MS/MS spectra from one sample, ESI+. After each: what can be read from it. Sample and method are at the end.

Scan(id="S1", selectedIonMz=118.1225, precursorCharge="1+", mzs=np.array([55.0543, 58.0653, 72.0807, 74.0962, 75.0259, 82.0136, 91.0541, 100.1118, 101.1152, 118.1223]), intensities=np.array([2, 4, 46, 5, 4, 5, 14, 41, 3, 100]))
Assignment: Ion C6H16NO+, likely [M+H]+ of C6H15NO; structure open. Confidence 0.95. Elutes at 73 s.
Assigned peaks: 55.0543: C4H7+ loss of C2H9NO; 58.0653: C3H8N+ loss of C3H8O; 72.0807: C4H10N+ loss of C2H6O; 74.0962: C4H12N+ loss of C2H4O; 100.1118: C6H14N+ loss of H2O; 118.1223: precursor
Structure candidates for C6H15NO [M+H]+, most likely first: 0.36 N,N-Diethylethanolamine, CCN(CC)CCO; 0.07 3-(ethylamino)butan-2-ol, CCNC(C)C(C)O; 0.57 none of these

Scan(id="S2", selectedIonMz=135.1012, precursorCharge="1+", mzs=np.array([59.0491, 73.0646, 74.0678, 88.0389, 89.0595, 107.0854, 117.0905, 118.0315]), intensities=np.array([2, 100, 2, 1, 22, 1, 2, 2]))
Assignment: Ion formula C6H15O3+; adduct and structure open. Likely class: Organooxygen compounds. Confidence 1.00. Elutes at 74 s.
Assigned peaks: 73.0646: C4H9O+ loss of C2H6O2; 89.0595: C4H9O2+ loss of C2H6O

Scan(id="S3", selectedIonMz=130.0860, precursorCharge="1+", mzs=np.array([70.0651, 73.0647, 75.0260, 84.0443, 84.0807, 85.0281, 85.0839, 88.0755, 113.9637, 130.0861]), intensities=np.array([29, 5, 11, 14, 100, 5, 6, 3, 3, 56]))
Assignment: Ion formula C6H12NO2+; adduct and structure open. Confidence 1.00. Elutes at 76 s.
Assigned peaks: 70.0651: C4H8N+ loss of C2H4O2; 73.0647: C4H9O+ loss of C2H3NO; 84.0443: C4H6NO+ loss of C2H6O; 84.0807: C5H10N+ loss of CH2O2; 85.0281: C4H5O2+ loss of C2H7N; 130.0861: precursor

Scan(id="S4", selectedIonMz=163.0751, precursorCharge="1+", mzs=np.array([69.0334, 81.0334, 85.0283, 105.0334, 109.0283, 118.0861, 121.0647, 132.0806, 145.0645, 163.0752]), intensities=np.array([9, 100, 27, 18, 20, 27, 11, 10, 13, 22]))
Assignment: Ion formula C10H11O2+; adduct and structure open. May be an in-source fragment. Confidence 0.98. Elutes at 77 s.
Assigned peaks: 69.0334: C4H5O+ loss of C6H6O; 81.0334: C5H5O+ loss of C5H6O; 85.0283: C4H5O2+ loss of C6H6; 105.0334: C7H5O+ loss of C3H6O; 109.0283: C6H5O2+ loss of C4H6; 121.0647: C8H9O+ loss of C2H2O; 145.0645: C10H9O+ loss of H2O; 163.0752: precursor

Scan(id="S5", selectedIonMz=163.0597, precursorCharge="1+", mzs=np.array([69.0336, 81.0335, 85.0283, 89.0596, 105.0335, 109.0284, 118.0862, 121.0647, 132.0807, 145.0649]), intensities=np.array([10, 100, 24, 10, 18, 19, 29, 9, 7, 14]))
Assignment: Ion formula C6H11O5+; adduct and structure open. Confidence 1.00. Elutes at 77 s.
Assigned peaks: 69.0336: C4H5O+ loss of C2H6O4; 81.0335: C5H5O+ loss of CH6O4; 85.0283: C4H5O2+ loss of C2H6O3; 89.0596: C4H9O2+ loss of C2H2O3; 109.0284: C6H5O2+ loss of 3 H2O

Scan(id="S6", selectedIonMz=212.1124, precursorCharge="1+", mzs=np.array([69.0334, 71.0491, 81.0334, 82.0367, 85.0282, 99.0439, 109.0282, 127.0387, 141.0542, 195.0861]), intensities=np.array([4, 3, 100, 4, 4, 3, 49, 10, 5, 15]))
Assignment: Formula C7H14O6, ion [M+NH4]+. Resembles Quebrachitol (COC1C(O)C(O)C(O)C(O)C1O) but not peak for peak; possibly an isomer. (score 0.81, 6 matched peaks). Elutes at 83 s.
Assigned peaks: 81.0334: C5H5O+ loss of C2H13NO5; 109.0282: C6H5O2+ loss of CH13NO4; 127.0387: C6H7O3+ loss of CH11NO3; 141.0542: C7H9O3+ loss of H9NO3; 195.0861: C7H15O6+ loss of NH3

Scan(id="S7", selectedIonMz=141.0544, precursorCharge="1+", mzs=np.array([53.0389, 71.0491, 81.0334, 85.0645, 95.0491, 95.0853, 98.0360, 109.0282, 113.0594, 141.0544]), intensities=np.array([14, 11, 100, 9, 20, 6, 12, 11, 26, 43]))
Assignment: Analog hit: patulin | O=C1C=C2C(=CCOC2O)O1 | [M+H]+ | delta -13.9793 | +H2 -O. Likely C7H8O3, observed as [M+H]+. Treat the relationship as a lead only. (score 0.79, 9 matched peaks). Elutes at 85 s.
Assigned peaks: 53.0389: C4H5+ loss of C3H4O3; 71.0491: C4H7O+ loss of C3H2O2; 81.0334: C5H5O+ loss of C2H4O2; 85.0645: C5H9O+ loss of C2O2; 95.0491: C6H7O+ loss of CH2O2; 109.0282: C6H5O2+ loss of CH4O; 113.0594: C6H9O2+ loss of CO; 141.0544: precursor

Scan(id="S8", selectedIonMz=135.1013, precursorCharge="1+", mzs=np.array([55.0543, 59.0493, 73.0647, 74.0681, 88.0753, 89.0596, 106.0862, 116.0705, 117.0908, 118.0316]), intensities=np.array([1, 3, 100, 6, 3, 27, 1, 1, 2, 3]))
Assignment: Ion formula C6H15O3+; adduct and structure open. Confidence 1.00. Elutes at 85 s.
Assigned peaks: 73.0647: C4H9O+ loss of C2H6O2; 89.0596: C4H9O2+ loss of C2H6O

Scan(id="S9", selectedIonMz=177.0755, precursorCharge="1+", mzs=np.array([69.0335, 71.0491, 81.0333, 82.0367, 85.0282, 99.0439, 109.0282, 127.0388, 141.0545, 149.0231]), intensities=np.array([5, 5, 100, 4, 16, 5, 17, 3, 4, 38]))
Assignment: Ion C7H13O5+, likely [M+H]+ of C7H12O5; structure open. Confidence 0.96. Elutes at 85 s.
Assigned peaks: 69.0335: C4H5O+ loss of C3H8O4; 71.0491: C4H7O+ loss of C3H6O4; 81.0333: C5H5O+ loss of C2H8O4; 85.0282: C4H5O2+ loss of C3H8O3; 99.0439: C5H7O2+ loss of C2H6O3; 109.0282: C6H5O2+ loss of CH8O3
Structure candidates for C7H12O5 [M+H]+, most likely first: 0.13 5-methoxy-7-oxabicyclo[4.1.0]heptane-2,3,4-triol, COC1C(O)C(O)C(O)C2OC12; 0.87 none of these

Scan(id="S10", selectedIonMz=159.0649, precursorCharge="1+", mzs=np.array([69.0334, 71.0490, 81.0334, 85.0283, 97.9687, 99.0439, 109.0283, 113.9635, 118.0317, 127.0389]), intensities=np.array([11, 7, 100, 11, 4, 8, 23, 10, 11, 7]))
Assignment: Ion C7H11O4+, likely [M+H]+ of C7H10O4; structure open. Confidence 0.93. Elutes at 86 s.
Assigned peaks: 69.0334: C4H5O+ loss of C3H6O3; 71.0490: C4H7O+ loss of C3H4O3; 81.0334: C5H5O+ loss of C2H6O3; 85.0283: C4H5O2+ loss of C3H6O2; 99.0439: C5H7O2+ loss of C2H4O2; 109.0283: C6H5O2+ loss of CH6O2; 127.0389: C6H7O3+ loss of CH4O

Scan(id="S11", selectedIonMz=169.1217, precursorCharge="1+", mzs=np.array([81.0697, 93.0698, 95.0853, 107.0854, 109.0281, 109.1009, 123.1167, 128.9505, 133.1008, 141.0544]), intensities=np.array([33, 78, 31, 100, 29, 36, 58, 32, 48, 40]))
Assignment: Ion C10H17O2+, likely [M+H]+ of C10H16O2; structure open. Confidence 0.94. Elutes at 91 s.
Assigned peaks: 81.0697: C6H9+ loss of C4H8O2; 93.0698: C7H9+ loss of C3H8O2; 95.0853: C7H11+ loss of C3H6O2; 107.0854: C8H11+ loss of C2H6O2; 109.1009: C8H13+ loss of C2H4O2; 123.1167: C9H15+ loss of CH2O2; 133.1008: C10H13+ loss of 2 H2O

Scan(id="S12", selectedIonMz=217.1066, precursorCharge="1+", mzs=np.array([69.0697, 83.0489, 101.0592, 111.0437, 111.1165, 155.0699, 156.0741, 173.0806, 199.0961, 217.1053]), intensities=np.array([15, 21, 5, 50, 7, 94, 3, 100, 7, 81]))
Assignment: Ion formula C10H17O5+; adduct and structure open. Confidence 0.93. Elutes at 92 s.
Assigned peaks: 69.0697: C5H9+ loss of C5H8O5; 83.0489: C5H7O+ loss of C5H10O4; 101.0592: C5H9O2+ loss of C5H8O3; 111.0437: C6H7O2+ loss of C4H10O3; 111.1165: C8H15+ loss of C2H2O5; 155.0699: C8H11O3+ loss of C2H6O2; 173.0806: C8H13O4+ loss of C2H4O; 199.0961: C10H15O4+ loss of H2O; 217.1053: precursor

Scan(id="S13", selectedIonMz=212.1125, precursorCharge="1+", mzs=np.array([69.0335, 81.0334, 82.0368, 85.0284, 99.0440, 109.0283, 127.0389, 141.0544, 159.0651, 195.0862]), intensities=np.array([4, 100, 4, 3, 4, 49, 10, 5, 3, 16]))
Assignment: Level 3: C7H14O6 | [M+NH4]+ | Quebrachitol or isomer | COC1C(O)C(O)C(O)C(O)C1O. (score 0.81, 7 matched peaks). Elutes at 93 s.
Assigned peaks: 81.0334: C5H5O+ loss of C2H13NO5; 109.0283: C6H5O2+ loss of CH13NO4; 127.0389: C6H7O3+ loss of CH11NO3; 141.0544: C7H9O3+ loss of H9NO3; 159.0651: C7H11O4+ loss of 2 H2O + NH3; 195.0862: C7H15O6+ loss of NH3

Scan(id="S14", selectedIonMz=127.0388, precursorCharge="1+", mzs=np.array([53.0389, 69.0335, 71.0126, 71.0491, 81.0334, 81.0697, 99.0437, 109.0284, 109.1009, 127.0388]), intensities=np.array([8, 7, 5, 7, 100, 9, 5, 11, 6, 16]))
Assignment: Ion formula C6H7O3+; adduct and structure open. May be an in-source fragment. Confidence 1.00. Elutes at 96 s.
Assigned peaks: 53.0389: C4H5+ loss of C2H2O3; 69.0335: C4H5O+ loss of C2H2O2; 71.0126: C3H3O2+ loss of C3H4O; 71.0491: C4H7O+ loss of C2O2; 81.0334: C5H5O+ loss of CH2O2; 99.0437: C5H7O2+ loss of CO; 109.0284: C6H5O2+ loss of H2O; 127.0388: precursor

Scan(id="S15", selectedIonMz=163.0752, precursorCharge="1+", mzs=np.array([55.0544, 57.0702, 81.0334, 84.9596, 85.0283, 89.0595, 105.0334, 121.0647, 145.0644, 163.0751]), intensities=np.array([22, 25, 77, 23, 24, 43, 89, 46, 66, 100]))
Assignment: Ion formula C10H11O2+; adduct and structure open. Confidence 1.00. Elutes at 99 s.
Assigned peaks: 55.0544: C4H7+ loss of C6H4O2; 81.0334: C5H5O+ loss of C5H6O; 85.0283: C4H5O2+ loss of C6H6; 105.0334: C7H5O+ loss of C3H6O; 121.0647: C8H9O+ loss of C2H2O; 145.0644: C10H9O+ loss of H2O; 163.0751: precursor

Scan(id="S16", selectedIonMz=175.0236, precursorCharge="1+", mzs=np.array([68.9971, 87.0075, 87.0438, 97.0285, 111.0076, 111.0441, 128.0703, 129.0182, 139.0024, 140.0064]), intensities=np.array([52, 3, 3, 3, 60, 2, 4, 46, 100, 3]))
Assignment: Ion formula C6H7O6+; adduct and structure open. Confidence 1.00. Elutes at 105 s.
Assigned peaks: 68.9971: C3HO2+ loss of C3H6O4; 111.0076: C5H3O3+ loss of CH2O2 + H2O; 129.0182: C5H5O4+ loss of CH2O2

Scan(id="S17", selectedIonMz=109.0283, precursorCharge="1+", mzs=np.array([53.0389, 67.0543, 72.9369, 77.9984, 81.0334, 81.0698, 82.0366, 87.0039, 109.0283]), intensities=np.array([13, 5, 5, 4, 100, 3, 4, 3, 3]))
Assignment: Ion formula C6H5O2+; adduct and structure open. May be an in-source fragment. Confidence 1.00. Elutes at 105 s.
Assigned peaks: 53.0389: C4H5+ loss of C2O2; 81.0334: C5H5O+ loss of CO; 109.0283: precursor

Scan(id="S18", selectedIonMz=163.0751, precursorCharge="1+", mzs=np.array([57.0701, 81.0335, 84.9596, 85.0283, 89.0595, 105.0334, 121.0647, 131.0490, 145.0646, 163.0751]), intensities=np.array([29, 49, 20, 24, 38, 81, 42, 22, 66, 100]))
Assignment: Ion formula C10H11O2+; adduct and structure open. Confidence 1.00. Elutes at 110 s.
Assigned peaks: 81.0335: C5H5O+ loss of C5H6O; 85.0283: C4H5O2+ loss of C6H6; 105.0334: C7H5O+ loss of C3H6O; 121.0647: C8H9O+ loss of C2H2O; 131.0490: C9H7O+ loss of CH4O; 145.0646: C10H9O+ loss of H2O; 163.0751: precursor

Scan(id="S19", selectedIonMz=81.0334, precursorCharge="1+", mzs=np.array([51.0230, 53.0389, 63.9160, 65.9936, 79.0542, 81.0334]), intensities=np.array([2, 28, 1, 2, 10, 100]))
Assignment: Ion formula C5H5O+; adduct and structure open. Confidence 1.00. Elutes at 111 s.
Assigned peaks: 51.0230: C4H3+ loss of CH2O; 53.0389: C4H5+ loss of CO; 81.0334: precursor

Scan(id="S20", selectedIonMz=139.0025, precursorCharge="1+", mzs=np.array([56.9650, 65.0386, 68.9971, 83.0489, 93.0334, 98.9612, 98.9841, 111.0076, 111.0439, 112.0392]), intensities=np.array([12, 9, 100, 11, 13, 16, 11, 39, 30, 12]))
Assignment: Ion formula C6H3O4+; adduct and structure open. Confidence 0.93. Elutes at 112 s.
Assigned peaks: 68.9971: C3HO2+ loss of C3H2O2; 111.0076: C5H3O3+ loss of CO

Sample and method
Organisms in the study include: Aspergillaceae sp., Meruliaceae sp.
MS platform: Q Exactive Plus
Preparation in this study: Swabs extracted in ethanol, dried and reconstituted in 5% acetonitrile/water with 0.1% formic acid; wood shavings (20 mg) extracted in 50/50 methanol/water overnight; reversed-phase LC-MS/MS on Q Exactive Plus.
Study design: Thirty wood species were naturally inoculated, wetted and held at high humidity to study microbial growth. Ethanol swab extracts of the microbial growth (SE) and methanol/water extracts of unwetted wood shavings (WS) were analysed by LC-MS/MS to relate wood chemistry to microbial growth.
Extract: 50/50 methanol/water
Material: unwetted wood shavings
Data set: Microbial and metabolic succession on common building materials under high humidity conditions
Keywords: metabolomics, built environment, wood
